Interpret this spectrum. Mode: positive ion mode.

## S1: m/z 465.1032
strong (>30%): 303.0496 [C15H11O7+]
medium (5-30%): 85.0289 [C4H5O2+] 91.0394 [C3H7O3+] 285.1232 303.1325 355.0444
weak (<5%): 61.0291 [C2H5O2+] 97.0288 [C5H5O2+] 152.0704
Assignment: Level 2: Hyperoside | C21H20O12 | [M+H]+ | O=c1c(OC2OC(CO)C(O)C(O)C2O)c(-c2ccc(O)c(O)c2)oc2cc(O)cc(O)c12 Ambiguous: Isoquercitroside (O=c1c(OC2OC(C(O)CO)C(O)C2O)c(-c2ccc(O)c(O)c2)oc2cc(O)cc(O)c12) fits too. Belongs to Flavonoids. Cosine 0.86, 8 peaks. Eluted at 249 s.

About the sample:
Source: Sanguisorba minor
MS platform: Orbitrap Fusion
Sample: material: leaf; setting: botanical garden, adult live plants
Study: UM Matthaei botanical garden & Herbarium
Tags: Plant peptides
